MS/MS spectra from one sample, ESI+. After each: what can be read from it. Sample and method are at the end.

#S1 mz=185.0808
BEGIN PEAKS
110.036;701,
125.060;4445 C7H9O2+ loss of C2H4O2,
139.039;384 C7H7O3+ loss of C2H6O,
153.055;9999 C8H9O3+ loss of CH4O,
154.062;3051 C8H10O3+•,
170.057;563,
185.081;3069 precursor
END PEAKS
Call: Level 2: 3,4,5-Trimethoxyphenol | C9H12O4 | [M+H]+ | COc1cc(O)cc(OC)c1OC. It comes off at 1.8 min.

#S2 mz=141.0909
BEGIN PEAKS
57.034;1069 C3H5O+ loss of C5H8O,
67.055;1634 C5H7+ loss of C3H6O2,
72.937;1260,
79.054;1049 C6H7+ loss of C2H6O2,
81.070;8608 C6H9+ loss of C2H4O2,
85.029;5141 C4H5O2+ loss of C4H8,
95.049;5756 C6H7O+ loss of C2H6O,
95.086;9999 C7H11+ loss of CH2O2,
97.065;6850 C6H9O+ loss of C2H4O,
112.087;1121,
113.964;2529,
123.080;4077 C8H11O+ loss of H2O,
131.974;1374,
141.091;2771 precursor
END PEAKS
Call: C8H13O2+; most likely C8H12O2 as [M+H]+. No structure assigned. (p = 0.74). It comes off at 1.4 min.

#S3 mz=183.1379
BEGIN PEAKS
71.049;2306 C4H7O+,
81.070;1575 C6H9+,
95.049;1698 C6H7O+ loss of C5H12O,
95.085;2213 C7H11+ loss of C4H8O2,
97.065;3418 C6H9O+ loss of C5H10O,
99.044;9999 C5H7O2+ loss of C6H12,
111.080;2093 C7H11O+ loss of C4H8O,
123.080;3479 C8H11O+ loss of C3H8O,
125.060;2033 C7H9O2+ loss of C4H10,
127.075;1855 C7H11O2+ loss of C4H8,
137.096;2536 C9H13O+ loss of C2H6O,
155.107;2107 C9H15O2+ loss of C2H4,
165.091;2663,
183.137;3618 precursor
END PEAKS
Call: The ion is C11H19O2+. (p = 1.00). It comes off at 1.9 min.

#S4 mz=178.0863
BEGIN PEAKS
58.066;391 C3H8N+,
91.054;371 C7H7+ loss of C3H5NO2,
105.070;250,
117.057;485,
119.049;1243 C8H7O+ loss of C2H5NO,
132.081;1543 C9H10N+ loss of CH2O2,
134.096;1171 C9H12N+ loss of CO2,
145.022;273,
147.044;309 C9H7O2+ loss of CH5N,
160.076;7392 C10H10NO+ loss of H2O,
172.952;532,
178.086;9999 precursor
END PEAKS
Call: The ion is C10H12NO2+. (p = 0.99). It comes off at 1.7 min.

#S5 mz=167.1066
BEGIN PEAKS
79.054;1982 C6H7+ loss of C4H8O2,
81.070;4108 C6H9+ loss of C4H6O2,
91.054;1131 C7H7+ loss of C3H8O2,
93.070;1964 C7H9+ loss of C3H6O2,
97.101;2217 C7H13+ loss of C3H2O2,
107.085;7890 C8H11+ loss of C2H4O2,
109.065;9999 C7H9O+ loss of C3H6O,
121.101;3840 C9H13+ loss of CH2O2,
123.080;1767 C8H11O+ loss of C2H4O,
125.096;6972 C8H13O+ loss of C2H2O,
131.086;1915 C10H11+ loss of 2 H2O,
149.060;1078,
149.096;6371 C10H13O+ loss of H2O,
167.106;9189 precursor
END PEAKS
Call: The ion is C10H15O2+. (p = 1.00). It comes off at 1.2 min.

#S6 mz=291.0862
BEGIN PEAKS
123.044;5576 C7H7O2+,
139.039;9999 C7H7O3+,
147.044;2206 C9H7O2+,
151.039;381 C8H7O3+,
161.060;372 C10H9O2+,
165.055;1706 C9H9O3+,
179.069;345 C10H11O3+,
207.065;867 C11H11O4+ loss of C4H4O2,
291.087;513 precursor
END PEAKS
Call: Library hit: epicatechin; C15H14O6; [M+H]+; Oc1cc(O)c2c(c1)OC(c1ccc(O)c(O)c1)C(O)C2. Ambiguous: 3`,4,4`,5,7-Pentahydroxyflavan (Oc1cc(O)c2c(c1)OC(c1ccc(O)c(O)c1)CC2O) fits too. It comes off at 1.6 min.

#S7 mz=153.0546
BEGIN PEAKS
67.054;622 C5H7+ loss of C3H2O3,
79.054;829 C6H7+ loss of C2H2O3,
81.070;810 C6H9+ loss of C2O3,
93.070;1820,
95.013;803 C5H3O2+ loss of C3H6O,
95.049;9999 C6H7O+ loss of C2H2O2,
107.085;1949,
109.065;773 C7H9O+ loss of CO2,
110.036;4377 C6H6O2+•,
111.044;1058 C6H7O2+ loss of C2H2O,
111.080;1400,
125.060;9726 C7H9O2+ loss of CO,
135.080;1376,
153.054;4887 precursor
END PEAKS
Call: The ion is C8H9O3+. (p = 1.00). It comes off at 1.9 min.

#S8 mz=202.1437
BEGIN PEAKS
57.070;1379 C4H9+,
60.056;1577,
62.060;9999 C2H8NO+,
67.055;332,
81.070;914 C6H9+,
85.065;555 C5H9O+,
102.091;1106 C5H12NO+,
123.117;2290 C9H15+ loss of CH5NO3,
142.123;303,
146.118;542 C7H16NO2+ loss of C3H4O,
156.138;1891 C9H18NO+ loss of CH2O2
END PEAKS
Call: C10H20NO3+; most likely C10H19NO3 as [M+H]+. No structure assigned. (p = 0.90). It comes off at 1.8 min.

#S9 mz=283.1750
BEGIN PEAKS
89.060;9999 C4H9O2+ (piece *CCOCCO),
133.086;3676 C6H13O3+ (piece *CCOCCOCCO),
177.112;663 C8H17O4+ (piece *CCOCCOCCOCCO),
265.141;807
END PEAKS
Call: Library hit: Hexaethylene glycol; C12H26O7; [M+H]+; OCCOCCOCCOCCOCCOCCO. It comes off at 1.5 min.

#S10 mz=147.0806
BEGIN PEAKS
84.045;344,
84.081;416,
91.054;2385 C7H7+ loss of C3H4O,
105.070;1195 C8H9+ loss of C2H2O,
117.070;747 C9H9+ loss of CH2O,
119.086;9999 C9H11+ loss of CO,
123.965;410,
124.015;605,
129.070;1186 C10H9+ loss of H2O,
130.050;320,
147.080;8861 precursor
END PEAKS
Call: The ion is C10H11O+. (p = 1.00). It comes off at 1.4 min.

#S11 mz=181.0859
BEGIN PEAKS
93.070;2763 C7H9+ loss of C3H4O3,
95.049;5097 C6H7O+ loss of C4H6O2,
99.044;4768 C5H7O2+ loss of C5H6O,
107.085;1999 C8H11+ loss of C2H2O3,
111.080;1919 C7H11O+ loss of C3H2O2,
121.065;2261 C8H9O+ loss of C2H4O2,
123.080;1606 C8H11O+ loss of C2H2O2,
135.080;7309 C9H11O+ loss of CH2O2,
139.075;1747 C8H11O2+ loss of C2H2O,
153.091;2159 C9H13O2+ loss of CO,
163.075;6430 C10H11O2+ loss of H2O,
163.112;2112,
171.065;2170,
181.086;9999 precursor
END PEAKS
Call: The ion is C10H13O3+. (p = 1.00). It comes off at 2.0 min.

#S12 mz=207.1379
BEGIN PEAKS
105.033;3327 C7H5O+,
105.069;1279 C8H9+,
107.085;1341 C8H11+,
109.065;1792 C7H9O+ loss of C6H10O,
119.085;1877 C9H11+ loss of C4H8O2,
133.101;1280 C10H13+ loss of C3H6O2,
137.079;2575,
147.117;1966 C11H15+ loss of C2H4O2,
149.096;9999 C10H13O+ loss of C3H6O,
161.096;2391 C11H13O+ loss of C2H6O,
165.127;1938 C11H17O+ loss of C2H2O,
189.127;1881 C13H17O+ loss of H2O,
190.122;2160,
207.138;7924 precursor
END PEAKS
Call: The ion is C13H19O2+. (p = 1.00). It comes off at 1.3 min.

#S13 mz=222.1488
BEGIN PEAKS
70.065;615 C4H8N+,
80.003;314,
91.054;416 C7H7+,
95.085;316 C7H11+,
105.070;3552 C8H9+,
107.085;424 C8H11+,
109.101;905 C8H13+,
114.055;1687 C5H8NO2+,
122.032;699,
150.092;381 C9H12NO+ loss of C4H8O,
174.128;470 C12H16N+ loss of CH4O2,
204.138;464 C13H18NO+ loss of H2O,
222.149;9999 precursor
END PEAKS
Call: The ion is C13H20NO2+. (p = 0.97). It comes off at 1.2 min.

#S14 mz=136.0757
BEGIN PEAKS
91.054;9999 C7H7+ loss of CH3NO,
94.041;394,
122.036;1603,
136.076;2104 precursor
END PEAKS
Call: The ion is C8H10NO+. (p = 1.00). It comes off at 1.9 min.

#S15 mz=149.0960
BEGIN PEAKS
95.049;356,
105.033;9999 C7H5O+ loss of C3H8,
121.028;332,
149.095;358 precursor
END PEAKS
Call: The ion is C10H13O+. (p = 1.00). It comes off at 1.5 min.

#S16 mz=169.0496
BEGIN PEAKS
81.034;837 C5H5O+ loss of C3H4O3,
81.070;907 C6H9+ loss of C2O4,
95.085;764,
99.007;574 C4H3O3+ loss of C4H6O,
109.028;3713 C6H5O2+ loss of C2H4O2,
109.065;5800,
111.008;453 C5H3O3+ loss of C3H6O,
111.044;3318 C6H7O2+ loss of C2H2O2,
123.080;2583,
125.060;579 C7H9O2+ loss of CO2,
126.031;2339 C6H6O3+•,
141.055;9999 C7H9O3+ loss of CO,
151.075;2075,
169.049;5873 precursor
END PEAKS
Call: C8H9O4+; most likely C8H8O4 as [M+H]+. No structure assigned. (p = 0.96). It comes off at 1.6 min.
Possible structures for C8H8O4 [M+H]+ (probability): 2,6-Dimethoxyquinone, COC1=CC(=O)C=C(OC)C1=O 0.18; 2,5-Dimethoxy-1,4-benzoquinone, COC1=CC(=O)C(OC)=CC1=O 0.14; 4,5-dimethoxycyclohexa-3,5-diene-1,2-dione, COC1=CC(=O)C(=O)C=C1OC 0.05; 3,5-dimethoxycyclohexa-3,5-diene-1,2-dione, COC1=CC(=O)C(=O)C(OC)=C1 0.04; not listed 0.59

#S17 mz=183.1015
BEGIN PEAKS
71.049;1284 C4H7O+,
93.070;1122 C7H9+ loss of C3H6O3,
95.049;1494 C6H7O+ loss of C4H8O2,
95.085;1586 C7H11+ loss of C3H4O3,
99.044;9999 C5H7O2+ loss of C5H8O,
123.080;3440 C8H11O+ loss of C2H4O2,
125.060;1835 C7H9O2+ loss of C3H6O,
127.075;1800 C7H11O2+ loss of C3H4O,
137.096;2342 C9H13O+ loss of CH2O2,
141.091;1111 C8H13O2+ loss of C2H2O,
147.080;1240 C10H11O+ loss of 2 H2O,
155.106;2365 C9H15O2+ loss of CO,
165.091;2822 C10H13O2+ loss of H2O,
183.101;6259 precursor
END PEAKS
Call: The ion is C10H15O3+. (p = 1.00). It comes off at 1.9 min.

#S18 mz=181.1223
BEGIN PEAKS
65.039;3436 C5H5+,
85.029;2791 C4H5O2+ loss of C7H12,
93.070;3398 C7H9+ loss of C4H8O2,
95.049;6860 C6H7O+ loss of C5H10O,
97.065;2259 C6H9O+ loss of C5H8O,
99.044;6239 C5H7O2+ loss of C6H10,
107.085;2475 C8H11+ loss of C3H6O2,
110.036;1991 C6H6O2+•,
111.080;2206 C7H11O+ loss of C4H6O,
121.065;2633 C8H9O+ loss of C3H8O,
135.080;9999 C9H11O+ loss of C2H6O,
153.091;2137 C9H13O2+ loss of C2H4,
163.075;8542,
171.065;6571
END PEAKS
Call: The ion is C11H17O2+. (p = 1.00). It comes off at 2.0 min.

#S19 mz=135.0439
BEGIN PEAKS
55.018;311 C3H3O+ loss of C5H4O,
73.029;201,
79.054;1669 C6H7+ loss of C2O2,
91.054;558 C7H7+ loss of CO2,
93.070;615,
95.049;184,
105.070;262,
107.049;504 C7H7O+ loss of CO,
107.085;1118,
109.065;172,
115.054;159,
117.070;489,
133.028;116,
135.044;9999 precursor
END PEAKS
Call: The ion is C8H7O2+. (p = 1.00). It comes off at 2.1 min.

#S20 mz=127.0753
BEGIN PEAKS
56.965;1632,
67.054;1415 C5H7+ loss of C2H4O2,
67.935;946,
71.049;1189 C4H7O+ loss of C3H4O,
79.054;1860 C6H7+ loss of CH4O2,
81.034;1505 C5H5O+ loss of C2H6O,
81.070;9999 C6H9+ loss of CH2O2,
83.049;1946 C5H7O+ loss of C2H4O,
85.028;2588 C4H5O2+ loss of C3H6,
85.065;2815 C5H9O+ loss of C2H2O,
99.080;1413 C6H11O+ loss of CO,
109.028;1135,
109.065;2771 C7H9O+ loss of H2O,
127.075;3879 precursor
END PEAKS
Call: The ion is C7H11O2+. (p = 0.99). It comes off at 1.2 min.

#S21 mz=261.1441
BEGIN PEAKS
84.044;3440 C4H6NO+,
86.096;9999 C5H12N+,
98.975;394,
116.986;576,
120.081;417,
130.050;1148 C5H8NO3+,
132.102;5820 C6H14NO2+,
134.997;677,
148.061;476,
169.086;420 C9H13O3+ loss of C2H8N2O2,
197.128;395,
198.112;1256 C10H16NO3+ loss of CH5NO2,
215.059;852,
244.117;1234 C11H18NO5+ loss of NH3
END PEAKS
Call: Putatively gamma-Glutamylleucine (C11H20N2O5, [M+H]+): NC(CCC(O)=NC(CC(C)C)C(=O)O)C(=O)O Regioisomers cannot be ruled out by MS2. It comes off at 1.2 min.

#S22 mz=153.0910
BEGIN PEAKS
56.965;3657,
69.034;1700 C4H5O+ loss of C5H8O,
79.054;2827 C6H7+ loss of C3H6O2,
81.070;2907 C6H9+ loss of C3H4O2,
93.070;5737 C7H9+ loss of C2H4O2,
95.049;9926 C6H7O+ loss of C3H6O,
107.049;2093 C7H7O+ loss of C2H6O,
107.085;6738 C8H11+ loss of CH2O2,
109.065;4357 C7H9O+ loss of C2H4O,
111.044;1887 C6H7O2+ loss of C3H6,
111.080;6669 C7H11O+ loss of C2H2O,
125.042;2451,
135.080;5844 C9H11O+ loss of H2O,
153.091;9999 precursor
END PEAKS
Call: The ion is C9H13O2+. (p = 1.00). It comes off at 1.4 min.

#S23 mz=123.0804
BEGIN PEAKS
55.055;511 C4H7+ loss of C4H4O,
67.055;3398 C5H7+ loss of C3H4O,
69.034;314 C4H5O+ loss of C4H6,
72.937;304,
79.054;1313 C6H7+ loss of C2H4O,
81.034;224 C5H5O+ loss of C3H6,
81.070;2878 C6H9+ loss of C2H2O,
90.948;217,
91.054;204 C7H7+ loss of CH4O,
93.070;1273 C7H9+ loss of CH2O,
95.049;886 C6H7O+ loss of C2H4,
95.085;4829 C7H11+ loss of CO,
105.070;626 C8H9+ loss of H2O,
123.080;9999 precursor
END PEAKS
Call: The ion is C8H11O+. (p = 1.00). It comes off at 1.4 min.

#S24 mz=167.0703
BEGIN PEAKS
79.054;358 C6H7+ loss of C3H4O3,
81.070;287 C6H9+ loss of C3H2O3,
93.070;519 C7H9+ loss of C2H2O3,
107.085;1039,
109.065;1070 C7H9O+ loss of C2H2O2,
121.065;290 C8H9O+ loss of CH2O2,
121.101;392,
123.044;907 C7H7O2+ loss of C2H4O,
124.052;402 C7H8O2+•,
125.096;349,
139.075;740 C8H11O2+ loss of CO,
149.096;857,
152.047;333 C8H8O3+•,
167.070;9999 precursor
END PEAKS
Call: The ion is C9H11O3+. (p = 1.00). It comes off at 1.8 min.

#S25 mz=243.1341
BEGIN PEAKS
62.060;666 C2H8NO+,
69.070;809 C5H9+,
81.070;503 C6H9+,
84.044;8568 C4H6NO+,
84.081;345,
86.096;9999 C5H12N+,
102.091;4602 C5H12NO+,
123.117;1240 C9H15+,
129.066;3598 C5H9N2O2+,
132.102;4470 C6H14NO2+,
169.133;532 C9H17N2O+ loss of C2H2O3,
197.128;8183 C10H17N2O2+ loss of CH2O2,
201.044;360
END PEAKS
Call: C11H19N2O4+; most likely C11H18N2O4 as [M+H]+. No structure assigned. Likely class: Carboxylic acids and derivatives. (p = 0.81). It comes off at 2.1 min.
Possible structures for C11H18N2O4 [M+H]+ (probability): 3-(5-butan-2-yl-3,6-dioxopiperazin-2-yl)propanoic acid, CCC(C)C1NC(=O)C(CCC(=O)O)NC1=O 0.04; PyroglutamylIsoleucine, CCC(C)C(NC(=O)C1CCC(=O)N1)C(=O)O 0.04; Pyroglutamylleucine, CC(C)CC(NC(=O)C1CCC(=O)N1)C(=O)O 0.04; not listed 0.88

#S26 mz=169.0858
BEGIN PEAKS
81.034;1307 C5H5O+ loss of C4H8O2,
81.070;1305 C6H9+ loss of C3H4O3,
95.086;1158 C7H11+ loss of C2H2O3,
97.065;923 C6H9O+ loss of C3H4O2,
99.008;720 C4H3O3+ loss of C5H10,
109.028;5434 C6H5O2+ loss of C3H8O,
109.065;8012 C7H9O+ loss of C2H4O2,
111.044;4477 C6H7O2+ loss of C3H6O,
123.080;4165 C8H11O+ loss of CH2O2,
125.059;1194 C7H9O2+ loss of C2H4O,
126.031;2019 C6H6O3+•,
141.054;9999 C7H9O3+ loss of C2H4,
151.075;2429 C9H11O2+ loss of H2O,
169.087;2489 precursor
END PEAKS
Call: The ion is C9H13O3+. May be an in-source fragment. (p = 1.00). It comes off at 1.6 min.

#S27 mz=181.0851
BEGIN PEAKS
91.054;802 C7H7+ loss of C3H6O3,
93.070;2793 C7H9+ loss of C3H4O3,
95.049;2727 C6H7O+ loss of C4H6O2,
99.044;2859 C5H7O2+ loss of C5H6O,
107.085;994 C8H11+ loss of C2H2O3,
111.080;900 C7H11O+ loss of C3H2O2,
117.070;828 C9H9+ loss of CH2O2 + H2O,
121.065;2766 C8H9O+ loss of C2H4O2,
123.044;875 C7H7O2+ loss of C3H6O,
135.080;5136 C9H11O+ loss of CH2O2,
139.075;903 C8H11O2+ loss of C2H2O,
153.091;1167 C9H13O2+ loss of CO,
163.075;3457 C10H11O2+ loss of H2O,
181.085;9999 precursor
END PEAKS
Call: The ion is C10H13O3+. (p = 1.00). It comes off at 1.3 min.

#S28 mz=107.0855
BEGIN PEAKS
65.039;845 C5H5+ loss of C3H6,
67.055;462 C5H7+ loss of C3H4,
79.054;7426 C6H7+ loss of C2H4,
91.054;9999 C7H7+ loss of CH4,
92.062;308,
95.049;1442,
97.008;2071,
105.070;4187,
107.085;9042 precursor
END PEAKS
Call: The ion is C8H11+. (p = 1.00). It comes off at 1.3 min.

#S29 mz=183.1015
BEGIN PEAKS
71.049;1047 C4H7O+,
93.070;585,
95.085;980,
97.065;629,
99.044;9999 C5H7O2+ loss of C5H8O,
123.080;1817 C8H11O+ loss of C2H4O2,
125.060;1532 C7H9O2+ loss of C3H6O,
127.075;2035,
137.096;1185 C9H13O+ loss of CH2O2,
141.091;796 C8H13O2+ loss of C2H2O,
147.080;541,
155.107;1972 C9H15O2+ loss of CO,
165.091;1854 C10H13O2+ loss of H2O,
183.101;4704 precursor
END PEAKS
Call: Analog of 4-Hydroxy-6-methyl-2-pyrone (Cc1cc(O)cc(=O)o1); mass difference +56.0626, +C4H8. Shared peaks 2, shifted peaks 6. So [M+H]+ of C10H14O3. The formula is firmer than the structure. It comes off at 1.5 min.

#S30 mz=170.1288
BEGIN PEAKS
72.045;875 C3H6NO+ loss of C5H10N2,
72.056;541,
72.081;690 C4H10N+ loss of C4H6N2O,
83.085;511 C6H11+ loss of C2H5N3O,
96.056;1343 C4H6N3+ loss of C4H10O,
100.112;9999 C6H14N+ loss of C2H2N2O,
110.068;567,
125.042;515,
128.107;3252 C7H14NO+ loss of CH2N2,
142.058;840,
142.134;774 C7H16N3+ loss of CO,
152.118;1974 C8H14N3+ loss of H2O,
153.037;644,
170.129;4138 precursor
END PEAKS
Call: The ion is C8H16N3O+. (p = 0.96). It comes off at 1.6 min.

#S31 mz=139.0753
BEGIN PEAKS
55.018;1677 C3H3O+ loss of C5H8O,
56.965;1632,
79.054;1578 C6H7+ loss of C2H4O2,
83.049;1620 C5H7O+ loss of C3H4O,
93.070;5131 C7H9+ loss of CH2O2,
95.049;8837 C6H7O+ loss of C2H4O,
95.086;2066 C7H11+ loss of CO2,
97.065;8271 C6H9O+ loss of C2H2O,
111.044;9999 C6H7O2+ loss of C2H4,
111.081;3291 C7H11O+ loss of CO,
116.966;1905,
121.028;5502,
121.065;3027 C8H9O+ loss of H2O,
139.075;5981 precursor
END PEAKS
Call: The ion is C8H11O2+. (p = 1.00). It comes off at 1.3 min.

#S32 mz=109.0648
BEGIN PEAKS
53.039;610 C4H5+ loss of C3H4O,
55.055;326 C4H7+ loss of C3H2O,
65.039;341 C5H5+ loss of C2H4O,
67.055;3742 C5H7+ loss of C2H2O,
67.935;792,
69.034;664 C4H5O+ loss of C3H4,
72.937;259,
79.054;4016 C6H7+ loss of CH2O,
81.034;726 C5H5O+ loss of C2H4,
81.070;7157 C6H9+ loss of CO,
91.054;576 C7H7+ loss of H2O,
94.041;520,
107.049;323,
109.065;9999 precursor
END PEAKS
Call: The ion is C7H9O+. (p = 1.00). It comes off at 1.6 min.

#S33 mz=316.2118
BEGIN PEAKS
62.060;533 C2H8NO+,
81.070;586 C6H9+,
102.091;9999 C5H12NO+,
115.039;391,
123.117;2215 C9H15+,
128.107;347,
316.212;3625 precursor
END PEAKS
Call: C16H30NO5+; most likely C16H29NO5 as [M+H]+. No structure assigned. Likely class: Fatty Acyls. (p = 0.91). It comes off at 2.1 min.
Possible structures for C16H29NO5 [M+H]+ (probability): COC(=O)CCC(=O)OCCN1C(C)(C)CC(O)CC1(C)C 0.11; CC1(C)CC(OC(=O)CCCC(=O)O)CC(C)(C)N1CCO (in silico) 0.03; COC(=O)CCC(=O)OC1CC(C)(C)N(CCO)C(C)(C)C1 (in silico) 0.03; not listed 0.83

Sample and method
Source given for the study: environmental samples
MS platform: Q Exactive
Preparation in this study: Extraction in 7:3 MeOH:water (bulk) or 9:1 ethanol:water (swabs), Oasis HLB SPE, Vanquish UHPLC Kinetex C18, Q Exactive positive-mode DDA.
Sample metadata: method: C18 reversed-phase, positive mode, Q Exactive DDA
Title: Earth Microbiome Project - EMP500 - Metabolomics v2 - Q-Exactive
